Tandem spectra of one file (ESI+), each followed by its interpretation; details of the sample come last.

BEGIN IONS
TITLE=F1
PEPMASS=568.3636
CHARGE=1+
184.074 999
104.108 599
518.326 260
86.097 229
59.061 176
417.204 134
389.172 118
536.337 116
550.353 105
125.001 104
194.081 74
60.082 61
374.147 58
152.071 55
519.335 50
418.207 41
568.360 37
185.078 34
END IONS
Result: C27H55NO9P+; most likely C27H54NO9P as [M+H]+. No structure assigned. Confidence 0.97. Elutes at 110 s.
Peaks: 60.082 = C3H10N+ | 86.097 = C5H12N+ | 104.108 = C5H14NO+ | 125.001 = C2H6O4P+ | 152.071 = C8H10NO2+ | 194.081 = C10H12NO3+ | 518.326 = C26H49NO7P+ | 536.337 = C26H51NO8P+ | 550.353 = C27H53NO8P+ | 568.360 = C27H55NO9P+ (precursor)
Structure candidates for C27H54NO9P [M+H]+, most likely first: COC(=O)CCCCCCCCCCCCCCCCC(=O)OCC(O)COP(=O)([O-])OCC[N+](C)(C)C (in silico): 0.14 | none of these: 0.86

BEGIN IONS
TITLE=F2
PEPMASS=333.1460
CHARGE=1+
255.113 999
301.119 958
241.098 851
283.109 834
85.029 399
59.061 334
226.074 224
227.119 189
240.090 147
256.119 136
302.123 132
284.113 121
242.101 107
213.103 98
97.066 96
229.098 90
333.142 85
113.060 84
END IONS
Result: C17H21N2O5+; most likely C17H20N2O5 as [M+H]+. No structure assigned. Confidence 0.90. Elutes at 110 s.
Peaks: 59.061 = C2H7N2+ | 85.029 = C4H5O2+ | 97.066 = C6H9O+ | 113.060 = C6H9O2+ | 213.103 = C13H13N2O+ | 226.074 = C10H12NO5+ | 227.119 = C14H15N2O+ | 229.098 = C13H13N2O2+ | 240.090 = C11H14NO5+ | 241.098 = C14H13N2O2+ | 255.113 = C15H15N2O2+ | 283.109 = C16H15N2O3+ | 301.119 = C16H17N2O4+

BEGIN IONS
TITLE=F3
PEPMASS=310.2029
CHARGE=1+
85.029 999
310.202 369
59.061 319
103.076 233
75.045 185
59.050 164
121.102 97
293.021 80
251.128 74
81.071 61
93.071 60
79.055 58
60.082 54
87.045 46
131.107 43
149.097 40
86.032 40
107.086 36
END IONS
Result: Level 3: CAR 10:3 | C17H27NO4 | [M+H]+. The chain is known only by its carbons and double bonds. Elutes at 116 s.
Peaks: 59.050 = C3H7O+ | 60.082 = C3H10N+ | 75.045 = C3H7O2+ | 79.055 = C6H7+ | 81.071 = C6H9+ | 85.029 = C4H5O2+ | 87.045 = C4H7O2+ | 93.071 = C7H9+ | 103.076 = C5H11O2+ | 121.102 = C9H13+ | 131.107 = C7H15O2+ | 149.097 = C10H13O+ | 251.128 = C14H19O4+ | 310.202 = C17H28NO4+ (precursor)

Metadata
Organism: Homo sapiens
MS platform: Q-Exactive
Study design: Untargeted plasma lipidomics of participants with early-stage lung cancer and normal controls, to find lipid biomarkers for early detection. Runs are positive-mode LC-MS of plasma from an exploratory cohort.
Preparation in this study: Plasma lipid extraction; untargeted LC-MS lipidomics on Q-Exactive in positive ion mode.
Sample: method: positive mode LC-MS, Q-Exactive; material: plasma; clinical group: normal control
Title: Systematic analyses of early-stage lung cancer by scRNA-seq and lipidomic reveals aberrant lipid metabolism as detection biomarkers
